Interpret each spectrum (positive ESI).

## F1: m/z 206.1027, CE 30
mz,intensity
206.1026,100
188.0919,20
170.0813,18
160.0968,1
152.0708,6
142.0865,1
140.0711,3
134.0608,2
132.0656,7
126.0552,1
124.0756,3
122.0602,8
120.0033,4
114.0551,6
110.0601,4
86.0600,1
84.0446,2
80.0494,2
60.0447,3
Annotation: C8H16NO5+; most likely C8H15NO5 as [M+H]+. No structure assigned. RT 8.2 min.
Peak assignments: m/z 206.1026 C8H16NO5+ (precursor); m/z 188.0919 C8H14NO4+ loss of H2O; m/z 170.0813 C8H12NO3+ loss of 2 H2O; m/z 160.0968 C7H14NO3+ loss of CH2O2; m/z 152.0708 C8H10NO2+ loss of 3 H2O; m/z 142.0865 C7H12NO2+ loss of CH2O2 + H2O; m/z 140.0711 C7H10NO2+ loss of CH6O3; m/z 134.0608 C8H8NO+ loss of H8O4; m/z 132.0656 C5H10NO3+ loss of C3H6O2; m/z 126.0552 C6H8NO2+ loss of C2H8O3; m/z 124.0756 C7H10NO+ loss of CH6O4; m/z 122.0602 C7H8NO+ loss of CH8O4; m/z 114.0551 C5H8NO2+ loss of C3H8O3; m/z 110.0601 C6H8NO+ loss of C2H8O4; m/z 86.0600 C4H8NO+ loss of C4H8O4; m/z 84.0446 C4H6NO+ loss of C4H10O4; m/z 80.0494 C5H6N+ loss of C3H10O5; m/z 60.0447 C2H6NO+ loss of C6H10O4
Possible structures for C8H15NO5 [M+H]+ (probability): Casuarine, OCC1C(O)C(O)C2C(O)C(O)CN12 0.27; uniflorine A, OC1CN2CC(O)C(O)C2C(O)C1O 0.06; O=CC1C(O)C(O)C(O)CN1CCO 0.04; something else 0.63

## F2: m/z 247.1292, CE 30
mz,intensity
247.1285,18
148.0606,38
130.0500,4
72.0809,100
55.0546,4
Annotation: Level 2: Val-Glu | C10H18N2O5 | [M+H]+ | CC(C)C(N)C(=O)NC(CCC(=O)O)C(=O)O. Compound class: Carboxylic acids and derivatives. RT 8.2 min.
Peak assignments: m/z 247.1285 C10H19N2O5+ (precursor); m/z 148.0606 C5H10NO4+ loss of C5H9NO; m/z 130.0500 C5H8NO3+ loss of C5H11NO2; m/z 72.0809 C4H10N+ valine immonium; m/z 55.0546 C4H7+ loss of C6H12N2O5

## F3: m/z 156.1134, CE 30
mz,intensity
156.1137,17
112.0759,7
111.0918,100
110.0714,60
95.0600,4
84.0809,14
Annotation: Ion formula C7H14N3O+; adduct and structure open. RT 8.2 min.
Peak assignments: m/z 156.1137 C7H14N3O+ (precursor); m/z 111.0918 C6H11N2+ loss of CH3NO; m/z 110.0714 C5H8N3+ loss of C2H6O; m/z 84.0809 C5H10N+ loss of C2H4N2O

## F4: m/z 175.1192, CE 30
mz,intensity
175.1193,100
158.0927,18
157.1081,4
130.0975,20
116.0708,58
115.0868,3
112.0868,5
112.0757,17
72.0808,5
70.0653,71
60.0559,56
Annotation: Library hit: Arginine; C6H14N4O2; [M+H]+; NC(N)=NCCCC(N)C(=O)O. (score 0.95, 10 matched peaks). RT 8.2 min.
Peak assignments: m/z 175.1193 C6H15N4O2+ (precursor); m/z 158.0927 C6H12N3O2+ loss of NH3; m/z 157.1081 C6H13N4O+ loss of H2O; m/z 130.0975 C5H12N3O+ loss of CH3NO; m/z 116.0708 C5H10NO2+ loss of CH5N3; m/z 115.0868 C5H11N2O+ loss of CH4N2O; m/z 112.0868 C5H10N3+ loss of CH5NO2; m/z 72.0808 C4H10N+ loss of C2H5N3O2; m/z 70.0653 C4H8N+ loss of C2H7N3O2

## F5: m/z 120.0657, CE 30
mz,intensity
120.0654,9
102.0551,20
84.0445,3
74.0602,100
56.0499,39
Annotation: C4H10NO3+; most likely C4H9NO3 as [M+H]+. No structure assigned. Likely class: Carboxylic acids and derivatives. RT 8.2 min.
Peak assignments: m/z 120.0654 C4H10NO3+ (precursor); m/z 102.0551 C4H8NO2+ loss of H2O; m/z 74.0602 C3H8NO+ loss of CH2O2; m/z 56.0499 C3H6N+ loss of CH2O2 + H2O
Possible structures for C4H9NO3 [M+H]+ (probability): threonine, CC(O)C(N)C(=O)O 0.14; something else 0.86

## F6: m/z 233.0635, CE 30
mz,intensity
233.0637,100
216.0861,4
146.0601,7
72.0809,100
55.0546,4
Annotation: No confident match or formula. RT 8.2 min.

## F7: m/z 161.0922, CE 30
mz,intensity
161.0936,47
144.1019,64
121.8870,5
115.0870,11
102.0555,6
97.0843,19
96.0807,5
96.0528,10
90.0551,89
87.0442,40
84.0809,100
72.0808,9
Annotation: C6H13N2O3+; most likely C6H12N2O3 as [M+H]+. No structure assigned. Likely class: Carboxylic acids and derivatives. RT 8.2 min.
Peak assignments: m/z 161.0936 C6H13N2O3+ (precursor); m/z 115.0870 C5H11N2O+ loss of CH2O2; m/z 102.0555 C4H8NO2+ loss of C2H5NO; m/z 90.0551 C3H8NO2+ loss of C3H5NO; m/z 87.0442 C4H7O2+ loss of C2H6N2O; m/z 84.0809 C5H10N+ loss of CH3NO3; m/z 72.0808 C4H10N+ loss of C2H3NO3
Possible structures for C6H12N2O3 [M+H]+ (probability): alanyl-L-alanine, CC(N)C(=O)NC(C)C(=O)O 0.22; beta-Ala-Ala, CC(NC(=O)CCN)C(=O)O 0.09; something else 0.69

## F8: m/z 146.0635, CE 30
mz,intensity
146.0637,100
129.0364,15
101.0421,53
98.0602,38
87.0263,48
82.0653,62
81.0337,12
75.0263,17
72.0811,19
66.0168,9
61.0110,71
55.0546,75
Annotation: Ion formula C6H12NOS+; adduct and structure open. Likely class: Sulfoxides. RT 8.2 min.
Peak assignments: m/z 146.0637 C6H12NOS+ (precursor); m/z 129.0364 C6H9OS+ loss of NH3; m/z 101.0421 C5H9S+ loss of CH3NO; m/z 98.0602 C5H8NO+ loss of CH4S; m/z 87.0263 C4H7S+ loss of C2H5NO; m/z 82.0653 C5H8N+ loss of CH4OS; m/z 81.0337 C5H5O+ loss of CH7NS; m/z 75.0263 C3H7S+ loss of C3H5NO; m/z 72.0811 C4H10N+ loss of C2H2OS; m/z 61.0110 C2H5S+ loss of C4H7NO; m/z 55.0546 C4H7+ loss of C2H5NOS

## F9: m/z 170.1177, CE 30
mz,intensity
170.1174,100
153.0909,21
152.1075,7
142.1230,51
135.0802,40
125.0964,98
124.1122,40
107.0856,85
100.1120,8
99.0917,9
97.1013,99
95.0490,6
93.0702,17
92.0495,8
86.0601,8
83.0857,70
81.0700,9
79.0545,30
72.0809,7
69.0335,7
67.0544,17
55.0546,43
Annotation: Ion formula C9H16NO2+; adduct and structure open. RT 8.2 min.
Peak assignments: m/z 170.1174 C9H16NO2+ (precursor); m/z 153.0909 C9H13O2+ loss of NH3; m/z 152.1075 C9H14NO+ loss of H2O; m/z 142.1230 C8H16NO+ loss of CO; m/z 135.0802 C9H11O+ loss of H2O + NH3; m/z 125.0964 C8H13O+ loss of CH3NO; m/z 124.1122 C8H14N+ loss of CH2O2; m/z 107.0856 C8H11+ loss of CH5NO2; m/z 100.1120 C6H14N+ loss of C3H2O2; m/z 97.1013 C7H13+ loss of C2H3NO2; m/z 95.0490 C6H7O+ loss of C3H9NO; m/z 93.0702 C7H9+ loss of C2H7NO2; m/z 92.0495 C6H6N+ loss of C3H10O2; m/z 86.0601 C4H8NO+ loss of C5H8O; m/z 83.0857 C6H11+ loss of C3H5NO2; m/z 81.0700 C6H9+ loss of C3H7NO2; m/z 79.0545 C6H7+ loss of C3H9NO2; m/z 72.0809 C4H10N+ loss of C5H6O2; m/z 69.0335 C4H5O+ loss of C5H11NO; m/z 67.0544 C5H7+ loss of C4H9NO2; m/z 55.0546 C4H7+ loss of C5H9NO2
Possible structures for C9H17NO3 [M+H-H2O]+ (probability): 9-amino-9-oxononanoic acid, NC(=O)CCCCCCCC(=O)O 0.10; something else 0.90

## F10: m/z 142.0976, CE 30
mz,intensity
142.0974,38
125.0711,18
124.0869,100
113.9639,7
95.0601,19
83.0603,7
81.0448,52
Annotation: [M+H]+, C6H11N3O, NC(CO)Cc1cnc[nH]1, Histidinol [level 2]. Compound class: Organic nitrogen compounds / Organonitrogen compounds. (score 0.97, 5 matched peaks). RT 8.2 min.
Peak assignments: m/z 142.0974 C6H12N3O+ (precursor); m/z 125.0711 C6H9N2O+ loss of NH3; m/z 124.0869 C6H10N3+ loss of H2O; m/z 95.0601 C5H7N2+ loss of CH5NO; m/z 83.0603 C4H7N2+ loss of C2H5NO; m/z 81.0448 C4H5N2+ loss of C2H7NO

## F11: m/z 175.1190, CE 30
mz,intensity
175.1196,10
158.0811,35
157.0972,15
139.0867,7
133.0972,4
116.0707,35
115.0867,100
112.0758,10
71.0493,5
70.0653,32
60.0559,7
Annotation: C6H15N4O2+; most likely C6H14N4O2 as [M+H]+. No structure assigned. RT 8.3 min.
Peak assignments: m/z 175.1196 C6H15N4O2+ (precursor); m/z 133.0972 C5H13N2O2+ loss of CH2N2; m/z 116.0707 C5H10NO2+ loss of CH5N3; m/z 115.0867 C5H11N2O+ loss of CH4N2O; m/z 71.0493 C4H7O+ loss of C2H8N4O; m/z 70.0653 C4H8N+ loss of C2H7N3O2
Possible structures for C6H14N4O2 [M+H]+ (probability): Arginine, NC(N)=NCCCC(N)C(=O)O 0.35; something else 0.65

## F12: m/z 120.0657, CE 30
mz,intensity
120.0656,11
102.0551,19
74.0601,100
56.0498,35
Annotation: C4H10NO3+; most likely C4H9NO3 as [M+H]+. No structure assigned. Likely class: Carboxylic acids and derivatives. RT 8.3 min.
Peak assignments: m/z 120.0656 C4H10NO3+ (precursor); m/z 102.0551 C4H8NO2+ loss of H2O; m/z 74.0601 C3H8NO+ loss of CH2O2; m/z 56.0498 C3H6N+ loss of CH2O2 + H2O
Possible structures for C4H9NO3 [M+H]+ (probability): threonine, CC(O)C(N)C(=O)O 0.14; something else 0.86

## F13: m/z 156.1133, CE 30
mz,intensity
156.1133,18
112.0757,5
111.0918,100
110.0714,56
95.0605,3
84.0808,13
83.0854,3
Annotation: Ion formula C7H14N3O+; adduct and structure open. RT 8.3 min.
Peak assignments: m/z 156.1133 C7H14N3O+ (precursor); m/z 111.0918 C6H11N2+ loss of CH3NO; m/z 110.0714 C5H8N3+ loss of C2H6O; m/z 84.0808 C5H10N+ loss of C2H4N2O

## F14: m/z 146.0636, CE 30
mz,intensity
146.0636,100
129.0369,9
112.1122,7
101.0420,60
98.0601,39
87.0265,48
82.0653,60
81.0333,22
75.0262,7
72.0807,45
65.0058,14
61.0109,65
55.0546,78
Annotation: Ion formula C6H12NOS+; adduct and structure open. Likely class: Sulfoxides. RT 8.3 min.
Peak assignments: m/z 146.0636 C6H12NOS+ (precursor); m/z 129.0369 C6H9OS+ loss of NH3; m/z 101.0420 C5H9S+ loss of CH3NO; m/z 98.0601 C5H8NO+ loss of CH4S; m/z 87.0265 C4H7S+ loss of C2H5NO; m/z 82.0653 C5H8N+ loss of CH4OS; m/z 81.0333 C5H5O+ loss of CH7NS; m/z 75.0262 C3H7S+ loss of C3H5NO; m/z 72.0807 C4H10N+ loss of C2H2OS; m/z 65.0058 CH5OS+ loss of C5H7N; m/z 61.0109 C2H5S+ loss of C4H7NO; m/z 55.0546 C4H7+ loss of C2H5NOS

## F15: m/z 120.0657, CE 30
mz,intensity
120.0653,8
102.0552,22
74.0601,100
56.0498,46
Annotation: Ion formula C4H10NO3+; adduct and structure open. RT 8.3 min.
Peak assignments: m/z 120.0653 C4H10NO3+ (precursor); m/z 102.0552 C4H8NO2+ loss of H2O; m/z 74.0601 C3H8NO+ loss of CH2O2; m/z 56.0498 C3H6N+ loss of CH2O2 + H2O

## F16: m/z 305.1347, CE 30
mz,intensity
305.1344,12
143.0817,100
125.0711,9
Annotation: C12H21N2O7+; most likely C12H20N2O7 as [M+H]+. No structure assigned. RT 8.3 min.
Peak assignments: m/z 305.1344 C12H21N2O7+ (precursor); m/z 143.0817 C6H11N2O2+ loss of C6H10O5; m/z 125.0711 C6H9N2O+ loss of C6H12O6

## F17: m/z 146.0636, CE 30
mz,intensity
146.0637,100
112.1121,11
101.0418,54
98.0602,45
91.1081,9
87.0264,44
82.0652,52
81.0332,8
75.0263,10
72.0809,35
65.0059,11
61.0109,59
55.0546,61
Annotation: Ion formula C6H12NOS+; adduct and structure open. Likely class: Sulfoxides. RT 8.3 min.
Peak assignments: m/z 146.0637 C6H12NOS+ (precursor); m/z 101.0418 C5H9S+ loss of CH3NO; m/z 98.0602 C5H8NO+ loss of CH4S; m/z 87.0264 C4H7S+ loss of C2H5NO; m/z 82.0652 C5H8N+ loss of CH4OS; m/z 81.0332 C5H5O+ loss of CH7NS; m/z 75.0263 C3H7S+ loss of C3H5NO; m/z 72.0809 C4H10N+ loss of C2H2OS; m/z 65.0059 CH5OS+ loss of C5H7N; m/z 61.0109 C2H5S+ loss of C4H7NO; m/z 55.0546 C4H7+ loss of C2H5NOS

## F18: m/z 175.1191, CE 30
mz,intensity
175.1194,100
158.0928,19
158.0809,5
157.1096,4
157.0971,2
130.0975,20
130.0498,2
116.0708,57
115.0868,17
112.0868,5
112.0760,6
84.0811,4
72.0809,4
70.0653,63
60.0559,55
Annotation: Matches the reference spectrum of Arginine. Formula C6H14N4O2, ion [M+H]+, structure NC(N)=NCCCC(N)C(=O)O. Class: Organic acids and derivatives / Carboxylic acids and derivatives. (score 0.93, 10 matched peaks). RT 8.4 min.
Peak assignments: m/z 175.1194 C6H15N4O2+ (precursor); m/z 158.0928 C6H12N3O2+ loss of NH3; m/z 130.0975 C5H12N3O+ loss of CH3NO; m/z 116.0708 C5H10NO2+ loss of CH5N3; m/z 115.0868 C5H11N2O+ loss of CH4N2O; m/z 112.0868 C5H10N3+ loss of CH5NO2; m/z 72.0809 C4H10N+ loss of C2H5N3O2; m/z 70.0653 C4H8N+ loss of C2H7N3O2

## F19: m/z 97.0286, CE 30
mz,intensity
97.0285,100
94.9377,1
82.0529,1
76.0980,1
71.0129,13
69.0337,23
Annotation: Ion formula C5H5O2+; adduct and structure open. RT 8.4 min.
Peak assignments: m/z 97.0285 C5H5O2+ (precursor); m/z 71.0129 C3H3O2+ loss of C2H2; m/z 69.0337 C4H5O+ loss of CO

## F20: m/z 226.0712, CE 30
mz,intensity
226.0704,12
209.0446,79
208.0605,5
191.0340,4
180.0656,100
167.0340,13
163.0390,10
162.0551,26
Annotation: Ion formula C10H12NO5+; adduct and structure open. Likely class: Carboxylic acids and derivatives. RT 8.4 min.
Peak assignments: m/z 226.0704 C10H12NO5+ (precursor); m/z 209.0446 C10H9O5+ loss of NH3; m/z 208.0605 C10H10NO4+ loss of H2O; m/z 180.0656 C9H10NO3+ loss of CH2O2; m/z 167.0340 C8H7O4+ loss of C2H5NO; m/z 163.0390 C9H7O3+ loss of CH5NO2; m/z 162.0551 C9H8NO2+ loss of CH2O2 + H2O

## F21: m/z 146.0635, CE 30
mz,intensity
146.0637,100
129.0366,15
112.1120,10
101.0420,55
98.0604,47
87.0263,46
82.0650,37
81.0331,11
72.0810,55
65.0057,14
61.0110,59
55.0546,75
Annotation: Ion formula C6H12NOS+; adduct and structure open. Likely class: Sulfoxides. RT 8.4 min.
Peak assignments: m/z 146.0637 C6H12NOS+ (precursor); m/z 129.0366 C6H9OS+ loss of NH3; m/z 101.0420 C5H9S+ loss of CH3NO; m/z 98.0604 C5H8NO+ loss of CH4S; m/z 87.0263 C4H7S+ loss of C2H5NO; m/z 82.0650 C5H8N+ loss of CH4OS; m/z 81.0331 C5H5O+ loss of CH7NS; m/z 72.0810 C4H10N+ loss of C2H2OS; m/z 65.0057 CH5OS+ loss of C5H7N; m/z 61.0110 C2H5S+ loss of C4H7NO; m/z 55.0546 C4H7+ loss of C2H5NOS

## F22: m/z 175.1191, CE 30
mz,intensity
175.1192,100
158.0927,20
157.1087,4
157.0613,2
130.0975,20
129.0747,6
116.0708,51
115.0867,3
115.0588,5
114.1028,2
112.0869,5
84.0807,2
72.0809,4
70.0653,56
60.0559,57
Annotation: Level 2: Arginine | C6H14N4O2 | [M+H]+ | NC(N)=NCCCC(N)C(=O)O No standard was run, so an isomer is possible. Class: Carboxylic acids and derivatives. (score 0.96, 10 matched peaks). RT 8.4 min.
Peak assignments: m/z 175.1192 C6H15N4O2+ (precursor); m/z 158.0927 C6H12N3O2+ loss of NH3; m/z 157.1087 C6H13N4O+ loss of H2O; m/z 130.0975 C5H12N3O+ loss of CH3NO; m/z 116.0708 C5H10NO2+ loss of CH5N3; m/z 115.0867 C5H11N2O+ loss of CH4N2O; m/z 114.1028 C5H12N3+ loss of CH3NO2; m/z 112.0869 C5H10N3+ loss of CH5NO2; m/z 72.0809 C4H10N+ loss of C2H5N3O2; m/z 70.0653 C4H8N+ loss of C2H7N3O2

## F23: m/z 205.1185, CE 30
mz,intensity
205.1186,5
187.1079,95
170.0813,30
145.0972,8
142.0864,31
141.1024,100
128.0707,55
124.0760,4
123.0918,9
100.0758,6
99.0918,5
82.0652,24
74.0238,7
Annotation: C8H17N2O4+; most likely C8H16N2O4 as [M+H]+. No structure assigned. Likely class: Carboxylic acids and derivatives. RT 8.4 min.
Peak assignments: m/z 205.1186 C8H17N2O4+ (precursor); m/z 187.1079 C8H15N2O3+ loss of H2O; m/z 170.0813 C8H12NO3+ loss of H2O + NH3; m/z 145.0972 C6H13N2O2+ loss of C2H4O2; m/z 142.0864 C7H12NO2+ loss of CH5NO2; m/z 141.1024 C7H13N2O+ loss of CH2O2 + H2O; m/z 128.0707 C6H10NO2+ loss of C2H7NO2; m/z 123.0918 C7H11N2+ loss of CH6O4; m/z 100.0758 C5H10NO+ loss of C3H7NO3; m/z 99.0918 C5H11N2+ loss of C3H6O4; m/z 82.0652 C5H8N+ loss of C3H9NO4; m/z 74.0238 C2H4NO2+ loss of C6H13NO2
Possible structures for C8H16N2O4 [M+H]+ (probability): N6-Acetyl-5S-hydroxy-lysine, CC(=O)NCC(O)CCC(N)C(=O)O 0.33; something else 0.67

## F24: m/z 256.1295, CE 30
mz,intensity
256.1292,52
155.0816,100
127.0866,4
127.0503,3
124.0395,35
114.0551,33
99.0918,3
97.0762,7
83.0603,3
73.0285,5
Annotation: Ion formula C11H18N3O4+; adduct and structure open. RT 8.4 min.
Peak assignments: m/z 256.1292 C11H18N3O4+ (precursor); m/z 155.0816 C7H11N2O2+ loss of C4H7NO2; m/z 124.0395 C6H6NO2+ loss of C5H12N2O2; m/z 114.0551 C5H8NO2+ loss of C6H10N2O2; m/z 97.0762 C5H9N2+ loss of C6H9NO4; m/z 73.0285 C3H5O2+ loss of C8H13N3O2

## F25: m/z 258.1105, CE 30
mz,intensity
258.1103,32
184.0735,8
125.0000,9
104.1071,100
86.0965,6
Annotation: C8H21NO6P, seen as [M]+. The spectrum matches Glycero-3-phosphocholine, C[N+](C)(C)CCOP(=O)(O)OCC(O)CO (MSI level 2). Compound class: Glycerophospholipids. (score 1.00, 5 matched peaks). RT 8.4 min.
Peak assignments: m/z 258.1103 C8H21NO6P+ (precursor); m/z 184.0735 C5H15NO4P+ loss of C3H6O2; m/z 125.0000 C2H6O4P+ loss of C6H15NO2; m/z 104.1071 C5H14NO+ loss of C3H7O5P; m/z 86.0965 C5H12N+ loss of C3H9O6P

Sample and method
Source: Arabidopsis thaliana
Mass spectrometer: Thermo Q Exactive HF hybrid Orbitrap
Material: plant tissue
Method: HILIC amide, positive mode
Dataset: Arabidopsis Nit1 knockout metabolomics
